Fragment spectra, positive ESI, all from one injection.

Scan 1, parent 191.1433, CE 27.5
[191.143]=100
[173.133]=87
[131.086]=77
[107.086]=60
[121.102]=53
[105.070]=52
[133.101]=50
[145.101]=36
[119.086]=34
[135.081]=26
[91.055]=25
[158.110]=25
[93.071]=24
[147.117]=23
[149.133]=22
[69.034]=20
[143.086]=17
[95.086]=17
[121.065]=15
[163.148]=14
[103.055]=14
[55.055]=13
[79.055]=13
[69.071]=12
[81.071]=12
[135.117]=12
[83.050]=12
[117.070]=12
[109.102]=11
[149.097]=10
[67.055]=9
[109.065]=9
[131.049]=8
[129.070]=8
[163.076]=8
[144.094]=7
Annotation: Ion formula C13H19O+; adduct and structure open.
Fragment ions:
- 191.143 C13H19O+ precursor
- 173.133 C13H17+ (H2O lost)
- 163.148 C12H19+ (CO lost)
- 158.110 C12H14+•
- 149.133 C11H17+ (C2H2O lost)
- 149.097 C10H13O+ (C3H6 lost)
- 147.117 C11H15+ (C2H4O lost)
- 145.101 C11H13+ (C2H6O lost)
- 143.086 C11H11+ (C2H8O lost)
- 135.117 C10H15+ (C3H4O lost)
- 135.081 C9H11O+ (C4H8 lost)
- 133.101 C10H13+ (C3H6O lost)
- 131.086 C10H11+ (C3H8O lost)
- 129.070 C10H9+ (C3H10O lost)
- 121.102 C9H13+ (C4H6O lost)
- 121.065 C8H9O+ (C5H10 lost)
- 119.086 C9H11+ (C4H8O lost)
- 117.070 C9H9+ (C4H10O lost)
- 109.102 C8H13+ (C5H6O lost)
- 109.065 C7H9O+ (C6H10 lost)
- 107.086 C8H11+ (C5H8O lost)
- 105.070 C8H9+ (C5H10O lost)
- 103.055 C8H7+ (C5H12O lost)
- 95.086 C7H11+ (C6H8O lost)
- 93.071 C7H9+ (C6H10O lost)
- 91.055 C7H7+
- 83.050 C5H7O+
- 81.071 C6H9+
- 79.055 C6H7+
- 69.071 C5H9+
- 69.034 C4H5O+
- 67.055 C5H7+
- 55.055 C4H7+

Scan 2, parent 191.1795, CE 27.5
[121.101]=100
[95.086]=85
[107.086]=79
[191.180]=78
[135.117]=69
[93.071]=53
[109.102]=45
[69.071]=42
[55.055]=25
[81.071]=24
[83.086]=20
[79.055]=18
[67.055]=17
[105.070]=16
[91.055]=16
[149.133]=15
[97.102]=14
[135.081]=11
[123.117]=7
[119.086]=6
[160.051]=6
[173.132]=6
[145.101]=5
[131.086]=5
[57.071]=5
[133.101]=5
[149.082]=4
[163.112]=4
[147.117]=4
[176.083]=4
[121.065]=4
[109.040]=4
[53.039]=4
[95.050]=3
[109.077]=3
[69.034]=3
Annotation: Ion formula C14H23+; adduct and structure open.
Fragment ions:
- 191.180 C14H23+ precursor
- 149.133 C11H17+ (C3H6 lost)
- 147.117 C11H15+ (C3H8 lost)
- 135.117 C10H15+ (C4H8 lost)
- 133.101 C10H13+ (C4H10 lost)
- 123.117 C9H15+ (C5H8 lost)
- 121.101 C9H13+ (C5H10 lost)
- 119.086 C9H11+ (C5H12 lost)
- 109.102 C8H13+ (C6H10 lost)
- 107.086 C8H11+ (C6H12 lost)
- 105.070 C8H9+ (C6H14 lost)
- 97.102 C7H13+ (C7H10 lost)
- 95.086 C7H11+ (C7H12 lost)
- 93.071 C7H9+ (C7H14 lost)
- 91.055 C7H7+
- 83.086 C6H11+
- 81.071 C6H9+
- 79.055 C6H7+
- 69.071 C5H9+
- 67.055 C5H7+
- 57.071 C4H9+
- 55.055 C4H7+

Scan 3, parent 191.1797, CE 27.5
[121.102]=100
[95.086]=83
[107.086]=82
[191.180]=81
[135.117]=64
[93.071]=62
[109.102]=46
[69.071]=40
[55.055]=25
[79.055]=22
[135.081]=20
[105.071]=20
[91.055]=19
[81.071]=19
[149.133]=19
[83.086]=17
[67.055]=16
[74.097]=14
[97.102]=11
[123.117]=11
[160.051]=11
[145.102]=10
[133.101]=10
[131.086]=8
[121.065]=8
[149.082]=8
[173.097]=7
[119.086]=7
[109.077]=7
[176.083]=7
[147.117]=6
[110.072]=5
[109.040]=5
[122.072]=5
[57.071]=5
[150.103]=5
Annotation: Ion formula C14H23+; adduct and structure open.
Fragment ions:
- 191.180 C14H23+ precursor
- 149.133 C11H17+ (C3H6 lost)
- 147.117 C11H15+ (C3H8 lost)
- 135.117 C10H15+ (C4H8 lost)
- 133.101 C10H13+ (C4H10 lost)
- 123.117 C9H15+ (C5H8 lost)
- 121.102 C9H13+ (C5H10 lost)
- 119.086 C9H11+ (C5H12 lost)
- 109.102 C8H13+ (C6H10 lost)
- 107.086 C8H11+ (C6H12 lost)
- 105.071 C8H9+ (C6H14 lost)
- 97.102 C7H13+ (C7H10 lost)
- 95.086 C7H11+ (C7H12 lost)
- 93.071 C7H9+ (C7H14 lost)
- 91.055 C7H7+
- 83.086 C6H11+
- 81.071 C6H9+
- 79.055 C6H7+
- 69.071 C5H9+
- 67.055 C5H7+
- 57.071 C4H9+
- 55.055 C4H7+

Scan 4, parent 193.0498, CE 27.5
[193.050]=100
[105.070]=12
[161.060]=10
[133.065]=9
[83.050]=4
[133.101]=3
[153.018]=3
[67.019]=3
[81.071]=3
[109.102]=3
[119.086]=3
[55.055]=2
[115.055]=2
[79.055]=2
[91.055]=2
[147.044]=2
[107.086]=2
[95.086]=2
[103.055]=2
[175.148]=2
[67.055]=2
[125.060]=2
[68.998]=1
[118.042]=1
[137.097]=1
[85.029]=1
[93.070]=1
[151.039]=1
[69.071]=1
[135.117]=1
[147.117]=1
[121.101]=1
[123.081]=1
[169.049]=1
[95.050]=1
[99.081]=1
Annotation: Ion formula C10H9O4+; adduct and structure open.
Fragment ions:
- 193.050 C10H9O4+ precursor
- 153.018 C7H5O4+ (C3H4 lost)
- 151.039 C8H7O3+ (C2H2O lost)
- 147.044 C9H7O2+ (CH2O2 lost)
- 118.042 C8H6O+•
- 115.055 C9H7+ (CH2O4 lost)
- 105.070 C8H9+ (C2O4 lost)
- 103.055 C8H7+ (C2H2O4 lost)
- 95.050 C6H7O+ (C4H2O3 lost)
- 93.070 C7H9+ (C3O4 lost)
- 91.055 C7H7+
- 85.029 C4H5O2+
- 79.055 C6H7+
- 68.998 C3HO2+
- 67.019 C4H3O+

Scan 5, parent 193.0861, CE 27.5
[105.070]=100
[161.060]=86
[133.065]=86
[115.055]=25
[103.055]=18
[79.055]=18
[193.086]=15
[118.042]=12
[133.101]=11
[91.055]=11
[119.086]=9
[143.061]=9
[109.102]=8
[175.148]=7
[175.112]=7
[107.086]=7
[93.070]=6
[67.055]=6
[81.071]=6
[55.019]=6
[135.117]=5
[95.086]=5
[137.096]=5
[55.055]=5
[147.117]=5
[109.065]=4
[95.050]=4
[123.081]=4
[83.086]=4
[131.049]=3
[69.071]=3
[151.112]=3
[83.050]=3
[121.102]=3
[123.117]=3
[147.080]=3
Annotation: Ion formula C11H13O3+; adduct and structure open.
Fragment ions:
- 193.086 C11H13O3+ precursor
- 161.060 C10H9O2+ (CH4O lost)
- 137.096 C9H13O+ (C2O2 lost)
- 133.065 C9H9O+ (C2H4O2 lost)
- 123.081 C8H11O+ (C3H2O2 lost)
- 119.086 C9H11+ (C2H2O3 lost)
- 118.042 C8H6O+•
- 115.055 C9H7+ (C2H6O3 lost)
- 109.102 C8H13+ (C3O3 lost)
- 109.065 C7H9O+ (C4H4O2 lost)
- 107.086 C8H11+ (C3H2O3 lost)
- 105.070 C8H9+ (C3H4O3 lost)
- 103.055 C8H7+ (C3H6O3 lost)
- 95.086 C7H11+ (C4H2O3 lost)
- 95.050 C6H7O+ (C5H6O2 lost)
- 93.070 C7H9+
- 91.055 C7H7+
- 81.071 C6H9+
- 79.055 C6H7+
- 67.055 C5H7+
- 55.055 C4H7+
- 55.019 C3H3O+

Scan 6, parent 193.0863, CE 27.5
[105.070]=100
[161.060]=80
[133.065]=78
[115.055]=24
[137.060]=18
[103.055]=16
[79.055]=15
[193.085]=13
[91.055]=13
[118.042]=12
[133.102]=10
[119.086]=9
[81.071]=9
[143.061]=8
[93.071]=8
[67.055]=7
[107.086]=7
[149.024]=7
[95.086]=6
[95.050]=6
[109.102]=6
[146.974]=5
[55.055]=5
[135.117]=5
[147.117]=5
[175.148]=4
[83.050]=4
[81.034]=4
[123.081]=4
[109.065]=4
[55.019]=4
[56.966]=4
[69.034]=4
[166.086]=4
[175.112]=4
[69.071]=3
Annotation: Ion formula C11H13O3+; adduct and structure open.
Fragment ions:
- 193.085 C11H13O3+ precursor
- 161.060 C10H9O2+ (CH4O lost)
- 149.024 C8H5O3+ (C3H8 lost)
- 137.060 C8H9O2+ (C3H4O lost)
- 133.065 C9H9O+ (C2H4O2 lost)
- 119.086 C9H11+ (C2H2O3 lost)
- 118.042 C8H6O+•
- 115.055 C9H7+ (C2H6O3 lost)
- 109.102 C8H13+ (C3O3 lost)
- 107.086 C8H11+ (C3H2O3 lost)
- 105.070 C8H9+ (C3H4O3 lost)
- 103.055 C8H7+ (C3H6O3 lost)
- 95.086 C7H11+ (C4H2O3 lost)
- 95.050 C6H7O+ (C5H6O2 lost)
- 93.071 C7H9+
- 91.055 C7H7+
- 83.050 C5H7O+
- 81.071 C6H9+
- 79.055 C6H7+
- 67.055 C5H7+
- 55.055 C4H7+

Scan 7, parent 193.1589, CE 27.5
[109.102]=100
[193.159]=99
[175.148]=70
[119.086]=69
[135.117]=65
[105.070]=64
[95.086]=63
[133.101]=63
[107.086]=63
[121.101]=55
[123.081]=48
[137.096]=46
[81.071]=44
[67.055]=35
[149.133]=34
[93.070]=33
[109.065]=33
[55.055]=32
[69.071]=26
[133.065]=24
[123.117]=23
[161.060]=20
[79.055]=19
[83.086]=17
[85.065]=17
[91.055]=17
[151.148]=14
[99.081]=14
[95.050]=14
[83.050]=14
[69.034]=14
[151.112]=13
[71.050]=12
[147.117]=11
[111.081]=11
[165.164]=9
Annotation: Level 3: related to the [M+H-2H2O]+ ion of 12-Hydroxy lauric acid, O=C(O)CCCCCCCCCCCO, with +C (+12.0000 Da). That gives C13H21O+. The link is tentative. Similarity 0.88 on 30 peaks.
Fragment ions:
- 193.159 C13H21O+ precursor
- 175.148 C13H19+ (H2O lost)
- 151.148 C11H19+ (C2H2O lost)
- 151.112 C10H15O+ (C3H6 lost)
- 149.133 C11H17+ (C2H4O lost)
- 147.117 C11H15+ (C2H6O lost)
- 137.096 C9H13O+ (C4H8 lost)
- 135.117 C10H15+ (C3H6O lost)
- 133.101 C10H13+ (C3H8O lost)
- 123.117 C9H15+ (C4H6O lost)
- 123.081 C8H11O+ (C5H10 lost)
- 121.101 C9H13+ (C4H8O lost)
- 119.086 C9H11+ (C4H10O lost)
- 111.081 C7H11O+ (C6H10 lost)
- 109.102 C8H13+ (C5H8O lost)
- 109.065 C7H9O+ (C6H12 lost)
- 107.086 C8H11+ (C5H10O lost)
- 105.070 C8H9+ (C5H12O lost)
- 99.081 C6H11O+ (C7H10 lost)
- 95.086 C7H11+ (C6H10O lost)
- 95.050 C6H7O+ (C7H14 lost)
- 93.070 C7H9+
- 91.055 C7H7+
- 85.065 C5H9O+
- 83.086 C6H11+
- 83.050 C5H7O+
- 81.071 C6H9+
- 79.055 C6H7+
- 71.050 C4H7O+
- 69.071 C5H9+
- 69.034 C4H5O+
- 67.055 C5H7+
- 55.055 C4H7+

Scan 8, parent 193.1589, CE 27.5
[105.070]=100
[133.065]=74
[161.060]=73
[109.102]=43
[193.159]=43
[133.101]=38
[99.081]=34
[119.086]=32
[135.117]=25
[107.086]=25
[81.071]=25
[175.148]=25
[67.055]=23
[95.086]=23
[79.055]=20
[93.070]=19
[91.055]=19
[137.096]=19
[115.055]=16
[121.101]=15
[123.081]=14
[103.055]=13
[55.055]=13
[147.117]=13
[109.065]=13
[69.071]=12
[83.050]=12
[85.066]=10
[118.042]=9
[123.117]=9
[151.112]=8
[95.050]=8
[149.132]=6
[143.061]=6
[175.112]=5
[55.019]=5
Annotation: Ion formula C13H21O+; adduct and structure open.
Fragment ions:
- 193.159 C13H21O+ precursor
- 175.148 C13H19+ (H2O lost)
- 151.112 C10H15O+ (C3H6 lost)
- 149.132 C11H17+ (C2H4O lost)
- 147.117 C11H15+ (C2H6O lost)
- 137.096 C9H13O+ (C4H8 lost)
- 135.117 C10H15+ (C3H6O lost)
- 133.101 C10H13+ (C3H8O lost)
- 123.117 C9H15+ (C4H6O lost)
- 123.081 C8H11O+ (C5H10 lost)
- 121.101 C9H13+ (C4H8O lost)
- 119.086 C9H11+ (C4H10O lost)
- 109.102 C8H13+ (C5H8O lost)
- 109.065 C7H9O+ (C6H12 lost)
- 107.086 C8H11+ (C5H10O lost)
- 105.070 C8H9+ (C5H12O lost)
- 103.055 C8H7+ (C5H14O lost)
- 99.081 C6H11O+ (C7H10 lost)
- 95.086 C7H11+ (C6H10O lost)
- 95.050 C6H7O+ (C7H14 lost)
- 93.070 C7H9+
- 91.055 C7H7+
- 85.066 C5H9O+
- 83.050 C5H7O+
- 81.071 C6H9+
- 79.055 C6H7+
- 69.071 C5H9+
- 67.055 C5H7+
- 55.055 C4H7+
- 55.019 C3H3O+

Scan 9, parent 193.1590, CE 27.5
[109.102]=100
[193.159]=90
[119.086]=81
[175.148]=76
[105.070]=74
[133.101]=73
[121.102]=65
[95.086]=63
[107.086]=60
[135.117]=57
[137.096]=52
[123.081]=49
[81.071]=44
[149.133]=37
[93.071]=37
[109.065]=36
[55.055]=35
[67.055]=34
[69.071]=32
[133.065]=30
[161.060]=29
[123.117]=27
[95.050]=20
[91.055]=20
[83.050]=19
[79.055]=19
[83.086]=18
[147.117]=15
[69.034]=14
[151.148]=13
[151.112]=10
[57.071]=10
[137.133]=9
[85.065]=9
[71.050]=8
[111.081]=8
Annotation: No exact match. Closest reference: 12-Hydroxy lauric acid, O=C(O)CCCCCCCCCCCO ([M+H-2H2O]+ 181.1587), shifted by +12.0000 (+C). Ion formula C13H21O+. The scaffold is a hypothesis. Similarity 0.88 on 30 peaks.
Fragment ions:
- 193.159 C13H21O+ precursor
- 175.148 C13H19+ (H2O lost)
- 151.148 C11H19+ (C2H2O lost)
- 151.112 C10H15O+ (C3H6 lost)
- 149.133 C11H17+ (C2H4O lost)
- 147.117 C11H15+ (C2H6O lost)
- 137.133 C10H17+ (C3H4O lost)
- 137.096 C9H13O+ (C4H8 lost)
- 135.117 C10H15+ (C3H6O lost)
- 133.101 C10H13+ (C3H8O lost)
- 123.117 C9H15+ (C4H6O lost)
- 123.081 C8H11O+ (C5H10 lost)
- 121.102 C9H13+ (C4H8O lost)
- 119.086 C9H11+ (C4H10O lost)
- 111.081 C7H11O+ (C6H10 lost)
- 109.102 C8H13+ (C5H8O lost)
- 109.065 C7H9O+ (C6H12 lost)
- 107.086 C8H11+ (C5H10O lost)
- 105.070 C8H9+ (C5H12O lost)
- 95.086 C7H11+ (C6H10O lost)
- 95.050 C6H7O+ (C7H14 lost)
- 93.071 C7H9+
- 91.055 C7H7+
- 85.065 C5H9O+
- 83.086 C6H11+
- 83.050 C5H7O+
- 81.071 C6H9+
- 79.055 C6H7+
- 71.050 C4H7O+
- 69.071 C5H9+
- 69.034 C4H5O+
- 67.055 C5H7+
- 57.071 C4H9+
- 55.055 C4H7+

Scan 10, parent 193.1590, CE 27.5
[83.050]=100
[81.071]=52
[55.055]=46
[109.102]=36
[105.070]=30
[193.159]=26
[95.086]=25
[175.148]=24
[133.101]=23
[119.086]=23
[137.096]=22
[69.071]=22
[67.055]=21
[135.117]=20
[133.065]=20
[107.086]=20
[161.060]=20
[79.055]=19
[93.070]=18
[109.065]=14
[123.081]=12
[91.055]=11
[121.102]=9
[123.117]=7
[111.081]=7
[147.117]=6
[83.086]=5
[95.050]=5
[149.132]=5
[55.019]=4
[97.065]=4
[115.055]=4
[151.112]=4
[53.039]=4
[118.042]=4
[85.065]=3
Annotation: Ion formula C13H21O+; adduct and structure open.
Chance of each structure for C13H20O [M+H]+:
- pseudoionone, CC(=O)C=CC=C(C)CCC=C(C)C 17%
- Ionone, CC(=O)C=CC1C(C)=CCCC1(C)C 9%
- 8-methyl-5-propan-2-ylnona-3,6,8-trien-2-one, C=C(C)C=CC(C=CC(C)=O)C(C)C 3%
- something else 71%
Fragment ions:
- 193.159 C13H21O+ precursor
- 175.148 C13H19+ (H2O lost)
- 151.112 C10H15O+ (C3H6 lost)
- 149.132 C11H17+ (C2H4O lost)
- 147.117 C11H15+ (C2H6O lost)
- 137.096 C9H13O+ (C4H8 lost)
- 135.117 C10H15+ (C3H6O lost)
- 133.101 C10H13+ (C3H8O lost)
- 123.117 C9H15+ (C4H6O lost)
- 123.081 C8H11O+ (C5H10 lost)
- 121.102 C9H13+ (C4H8O lost)
- 119.086 C9H11+ (C4H10O lost)
- 111.081 C7H11O+ (C6H10 lost)
- 109.102 C8H13+ (C5H8O lost)
- 109.065 C7H9O+ (C6H12 lost)
- 107.086 C8H11+ (C5H10O lost)
- 105.070 C8H9+ (C5H12O lost)
- 97.065 C6H9O+ (C7H12 lost)
- 95.086 C7H11+ (C6H10O lost)
- 95.050 C6H7O+ (C7H14 lost)
- 93.070 C7H9+
- 91.055 C7H7+
- 83.086 C6H11+
- 83.050 C5H7O+
- 81.071 C6H9+
- 79.055 C6H7+
- 69.071 C5H9+
- 67.055 C5H7+
- 55.055 C4H7+
- 55.019 C3H3O+

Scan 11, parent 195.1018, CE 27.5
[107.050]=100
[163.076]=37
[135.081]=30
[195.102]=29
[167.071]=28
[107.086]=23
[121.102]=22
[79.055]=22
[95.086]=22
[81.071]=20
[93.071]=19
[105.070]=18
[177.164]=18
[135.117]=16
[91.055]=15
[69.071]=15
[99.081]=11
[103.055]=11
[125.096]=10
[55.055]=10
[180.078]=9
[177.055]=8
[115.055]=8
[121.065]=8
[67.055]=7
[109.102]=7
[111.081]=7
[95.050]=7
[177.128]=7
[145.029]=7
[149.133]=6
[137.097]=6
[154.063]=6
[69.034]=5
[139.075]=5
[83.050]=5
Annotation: Ion formula C11H15O3+; adduct and structure open.
Fragment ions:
- 195.102 C11H15O3+ precursor
- 167.071 C9H11O3+ (C2H4 lost)
- 163.076 C10H11O2+ (CH4O lost)
- 139.075 C8H11O2+ (C3H4O lost)
- 137.097 C9H13O+ (C2H2O2 lost)
- 135.081 C9H11O+ (C2H4O2 lost)
- 125.096 C8H13O+ (C3H2O2 lost)
- 121.102 C9H13+ (C2H2O3 lost)
- 121.065 C8H9O+ (C3H6O2 lost)
- 115.055 C9H7+ (C2H8O3 lost)
- 111.081 C7H11O+ (C4H4O2 lost)
- 109.102 C8H13+ (C3H2O3 lost)
- 107.086 C8H11+ (C3H4O3 lost)
- 107.050 C7H7O+ (C4H8O2 lost)
- 105.070 C8H9+ (C3H6O3 lost)
- 103.055 C8H7+ (C3H8O3 lost)
- 99.081 C6H11O+ (C5H4O2 lost)
- 95.086 C7H11+
- 95.050 C6H7O+
- 93.071 C7H9+
- 91.055 C7H7+
- 83.050 C5H7O+
- 81.071 C6H9+
- 79.055 C6H7+
- 69.071 C5H9+
- 69.034 C4H5O+
- 67.055 C5H7+
- 55.055 C4H7+

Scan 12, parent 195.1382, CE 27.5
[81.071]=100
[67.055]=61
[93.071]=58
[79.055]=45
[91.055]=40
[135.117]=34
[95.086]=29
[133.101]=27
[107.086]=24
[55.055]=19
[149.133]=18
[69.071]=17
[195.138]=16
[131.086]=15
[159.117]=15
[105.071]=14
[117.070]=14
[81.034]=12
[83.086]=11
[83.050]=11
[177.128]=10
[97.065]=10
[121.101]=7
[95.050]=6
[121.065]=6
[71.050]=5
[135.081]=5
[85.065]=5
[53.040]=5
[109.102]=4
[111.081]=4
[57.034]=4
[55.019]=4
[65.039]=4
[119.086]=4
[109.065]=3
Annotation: Ion formula C12H19O2+; adduct and structure open.
Fragment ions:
- 195.138 C12H19O2+ precursor
- 177.128 C12H17O+ (H2O lost)
- 159.117 C12H15+ (2 H2O lost)
- 149.133 C11H17+ (CH2O2 lost)
- 135.117 C10H15+ (C2H4O2 lost)
- 135.081 C9H11O+ (C3H8O lost)
- 133.101 C10H13+ (C2H6O2 lost)
- 131.086 C10H11+ (C2H8O2 lost)
- 121.101 C9H13+ (C3H6O2 lost)
- 121.065 C8H9O+ (C4H10O lost)
- 117.070 C9H9+ (C3H10O2 lost)
- 111.081 C7H11O+ (C5H8O lost)
- 109.102 C8H13+ (C4H6O2 lost)
- 107.086 C8H11+ (C4H8O2 lost)
- 105.071 C8H9+ (C4H10O2 lost)
- 97.065 C6H9O+ (C6H10O lost)
- 95.086 C7H11+
- 95.050 C6H7O+
- 93.071 C7H9+
- 91.055 C7H7+
- 85.065 C5H9O+
- 83.086 C6H11+
- 83.050 C5H7O+
- 81.071 C6H9+
- 81.034 C5H5O+
- 79.055 C6H7+
- 71.050 C4H7O+
- 69.071 C5H9+
- 67.055 C5H7+
- 57.034 C3H5O+
- 55.055 C4H7+
- 53.040 C4H5+

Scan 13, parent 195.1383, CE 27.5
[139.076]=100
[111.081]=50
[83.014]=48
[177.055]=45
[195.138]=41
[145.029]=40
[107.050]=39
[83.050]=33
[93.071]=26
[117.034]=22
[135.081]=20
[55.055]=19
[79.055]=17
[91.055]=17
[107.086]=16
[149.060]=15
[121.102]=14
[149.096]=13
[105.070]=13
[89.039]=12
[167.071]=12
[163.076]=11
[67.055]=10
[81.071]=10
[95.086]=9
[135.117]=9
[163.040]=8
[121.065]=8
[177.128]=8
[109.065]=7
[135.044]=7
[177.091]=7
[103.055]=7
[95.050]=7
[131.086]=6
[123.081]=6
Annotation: Ion formula C12H19O2+; adduct and structure open.
Fragment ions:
- 195.138 C12H19O2+ precursor
- 177.128 C12H17O+ (H2O lost)
- 149.096 C10H13O+ (C2H6O lost)
- 139.076 C8H11O2+ (C4H8 lost)
- 135.117 C10H15+ (C2H4O2 lost)
- 135.081 C9H11O+ (C3H8O lost)
- 131.086 C10H11+ (C2H8O2 lost)
- 123.081 C8H11O+ (C4H8O lost)
- 121.102 C9H13+ (C3H6O2 lost)
- 121.065 C8H9O+ (C4H10O lost)
- 111.081 C7H11O+ (C5H8O lost)
- 109.065 C7H9O+ (C5H10O lost)
- 107.086 C8H11+ (C4H8O2 lost)
- 107.050 C7H7O+ (C5H12O lost)
- 105.070 C8H9+ (C4H10O2 lost)
- 103.055 C8H7+ (C4H12O2 lost)
- 95.086 C7H11+
- 95.050 C6H7O+
- 93.071 C7H9+
- 91.055 C7H7+
- 89.039 C7H5+
- 83.050 C5H7O+
- 83.014 C4H3O2+
- 81.071 C6H9+
- 79.055 C6H7+
- 67.055 C5H7+
- 55.055 C4H7+

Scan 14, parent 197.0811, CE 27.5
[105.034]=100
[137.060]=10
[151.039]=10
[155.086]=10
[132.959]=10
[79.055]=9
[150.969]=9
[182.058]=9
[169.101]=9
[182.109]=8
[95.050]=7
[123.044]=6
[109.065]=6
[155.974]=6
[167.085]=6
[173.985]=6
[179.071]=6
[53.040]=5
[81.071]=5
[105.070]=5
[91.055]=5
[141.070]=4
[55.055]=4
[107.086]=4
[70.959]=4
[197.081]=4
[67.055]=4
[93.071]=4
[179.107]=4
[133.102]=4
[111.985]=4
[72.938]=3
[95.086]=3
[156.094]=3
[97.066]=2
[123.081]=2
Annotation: C10H13O4+; most likely C10H12O4 as [M+H]+. No structure assigned.
Chance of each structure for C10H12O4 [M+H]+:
- 2,3-dihydroxypropyl benzoate, O=C(OCC(O)CO)c1ccccc1 22%
- something else 78%
Fragment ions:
- 197.081 C10H13O4+ precursor
- 179.071 C10H11O3+ (H2O lost)
- 151.039 C8H7O3+ (C2H6O lost)
- 137.060 C8H9O2+ (C2H4O2 lost)
- 123.044 C7H7O2+ (C3H6O2 lost)
- 109.065 C7H9O+ (C3H4O3 lost)
- 107.086 C8H11+ (C2H2O4 lost)
- 105.070 C8H9+ (C2H4O4 lost)
- 105.034 C7H5O+ (C3H8O3 lost)
- 95.050 C6H7O+
- 91.055 C7H7+
- 81.071 C6H9+
- 79.055 C6H7+
- 55.055 C4H7+
- 53.040 C4H5+

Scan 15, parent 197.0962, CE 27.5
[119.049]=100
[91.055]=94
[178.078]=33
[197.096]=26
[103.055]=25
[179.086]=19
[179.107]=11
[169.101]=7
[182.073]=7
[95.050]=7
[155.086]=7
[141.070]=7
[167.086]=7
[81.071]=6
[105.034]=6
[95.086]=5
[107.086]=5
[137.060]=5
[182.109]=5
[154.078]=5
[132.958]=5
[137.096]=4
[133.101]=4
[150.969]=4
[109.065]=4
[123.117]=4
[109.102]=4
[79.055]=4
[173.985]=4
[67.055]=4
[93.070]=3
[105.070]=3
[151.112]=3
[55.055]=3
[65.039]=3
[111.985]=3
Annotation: Ion formula C14H13O+; adduct and structure open.
Fragment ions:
- 197.096 C14H13O+ precursor
- 179.086 C14H11+ (H2O lost)
- 178.078 C14H10+•
- 169.101 C13H13+ (CO lost)
- 167.086 C13H11+ (CH2O lost)
- 155.086 C12H11+ (C2H2O lost)
- 141.070 C11H9+ (C3H4O lost)
- 119.049 C8H7O+ (C6H6 lost)
- 105.034 C7H5O+ (C7H8 lost)
- 103.055 C8H7+ (C6H6O lost)
- 95.050 C6H7O+
- 91.055 C7H7+
- 81.071 C6H9+

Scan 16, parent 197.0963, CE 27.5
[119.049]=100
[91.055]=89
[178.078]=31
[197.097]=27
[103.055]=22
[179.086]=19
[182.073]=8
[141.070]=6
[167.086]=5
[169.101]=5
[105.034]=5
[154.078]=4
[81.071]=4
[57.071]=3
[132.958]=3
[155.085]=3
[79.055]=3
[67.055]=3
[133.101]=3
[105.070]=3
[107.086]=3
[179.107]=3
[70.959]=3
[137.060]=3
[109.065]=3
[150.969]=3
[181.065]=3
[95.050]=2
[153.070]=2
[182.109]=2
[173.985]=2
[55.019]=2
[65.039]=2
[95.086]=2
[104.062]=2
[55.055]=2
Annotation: Ion formula C14H13O+; adduct and structure open.
Chance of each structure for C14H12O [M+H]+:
- stilben-4-ol, Oc1ccc(C=Cc2ccccc2)cc1 16%
- 2-[(E)-2-phenylethenyl]phenol, Oc1ccccc1C=Cc1ccccc1 5%
- 3-[(E)-2-phenylethenyl]phenol, Oc1cccc(C=Cc2ccccc2)c1 3%
- something else 76%
Fragment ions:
- 197.097 C14H13O+ precursor
- 179.086 C14H11+ (H2O lost)
- 178.078 C14H10+•
- 169.101 C13H13+ (CO lost)
- 167.086 C13H11+ (CH2O lost)
- 141.070 C11H9+ (C3H4O lost)
- 119.049 C8H7O+ (C6H6 lost)
- 105.034 C7H5O+ (C7H8 lost)
- 103.055 C8H7+ (C6H6O lost)
- 91.055 C7H7+

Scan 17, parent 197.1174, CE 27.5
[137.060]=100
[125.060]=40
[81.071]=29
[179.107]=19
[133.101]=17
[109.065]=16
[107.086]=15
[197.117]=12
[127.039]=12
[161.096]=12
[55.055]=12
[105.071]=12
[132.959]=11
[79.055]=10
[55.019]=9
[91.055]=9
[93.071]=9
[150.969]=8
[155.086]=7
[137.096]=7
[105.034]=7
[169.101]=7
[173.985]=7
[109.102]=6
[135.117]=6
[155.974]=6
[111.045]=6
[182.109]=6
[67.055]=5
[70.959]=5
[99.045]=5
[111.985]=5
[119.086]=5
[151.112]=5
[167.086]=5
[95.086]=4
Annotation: Ion formula C11H17O3+; adduct and structure open.
Fragment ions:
- 197.117 C11H17O3+ precursor
- 179.107 C11H15O2+ (H2O lost)
- 161.096 C11H13O+ (2 H2O lost)
- 151.112 C10H15O+ (CH2O2 lost)
- 137.096 C9H13O+ (C2H4O2 lost)
- 137.060 C8H9O2+ (C3H8O lost)
- 135.117 C10H15+ (CH2O3 lost)
- 133.101 C10H13+ (CH2O2 + H2O lost)
- 127.039 C6H7O3+ (C5H10 lost)
- 125.060 C7H9O2+ (C4H8O lost)
- 119.086 C9H11+ (C2H6O3 lost)
- 111.045 C6H7O2+ (C5H10O lost)
- 109.102 C8H13+ (C3H4O3 lost)
- 109.065 C7H9O+ (C4H8O2 lost)
- 107.086 C8H11+ (C3H6O3 lost)
- 105.071 C8H9+ (C3H8O3 lost)
- 105.034 C7H5O+ (C4H12O2 lost)
- 99.045 C5H7O2+ (C6H10O lost)
- 95.086 C7H11+
- 93.071 C7H9+
- 91.055 C7H7+
- 81.071 C6H9+
- 79.055 C6H7+
- 67.055 C5H7+
- 55.055 C4H7+
- 55.019 C3H3O+

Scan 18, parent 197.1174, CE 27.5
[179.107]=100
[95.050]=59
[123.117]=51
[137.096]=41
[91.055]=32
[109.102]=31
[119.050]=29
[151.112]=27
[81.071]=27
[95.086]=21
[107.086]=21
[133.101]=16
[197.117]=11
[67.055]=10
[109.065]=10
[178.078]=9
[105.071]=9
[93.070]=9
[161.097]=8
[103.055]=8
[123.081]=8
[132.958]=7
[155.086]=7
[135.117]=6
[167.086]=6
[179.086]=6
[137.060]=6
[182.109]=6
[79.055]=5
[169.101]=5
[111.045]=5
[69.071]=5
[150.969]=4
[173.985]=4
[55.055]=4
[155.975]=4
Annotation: C11H17O3+; most likely C11H16O3 as [M+H]+. No structure assigned.
Chance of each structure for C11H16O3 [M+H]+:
- Loliolide, CC1(C)CC(O)CC2(C)OC(=O)C=C12 14%
- CC12CCC(C(C(=O)O)C1=O)C2(C)C 6%
- 4-hydroxymethyl-2-(1-hexenyl)-2-butenolide, CCCCC=CC1=CC(CO)OC1=O 5%
- something else 75%
Fragment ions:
- 197.117 C11H17O3+ precursor
- 179.107 C11H15O2+ (H2O lost)
- 161.097 C11H13O+ (2 H2O lost)
- 151.112 C10H15O+ (CH2O2 lost)
- 137.096 C9H13O+ (C2H4O2 lost)
- 137.060 C8H9O2+ (C3H8O lost)
- 135.117 C10H15+ (CH2O3 lost)
- 133.101 C10H13+ (CH2O2 + H2O lost)
- 123.117 C9H15+ (C2H2O3 lost)
- 123.081 C8H11O+ (C3H6O2 lost)
- 119.050 C8H7O+ (C3H10O2 lost)
- 111.045 C6H7O2+ (C5H10O lost)
- 109.102 C8H13+ (C3H4O3 lost)
- 109.065 C7H9O+ (C4H8O2 lost)
- 107.086 C8H11+ (C3H6O3 lost)
- 105.071 C8H9+ (C3H8O3 lost)
- 103.055 C8H7+ (C3H10O3 lost)
- 95.086 C7H11+
- 95.050 C6H7O+
- 93.070 C7H9+
- 91.055 C7H7+
- 81.071 C6H9+
- 79.055 C6H7+
- 69.071 C5H9+
- 67.055 C5H7+

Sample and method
Study organism: Euonymus alatus
MS platform: Q Exactive
Title: Reference metabolome of Euonymus alatus, several tissues, redundant spectra removed
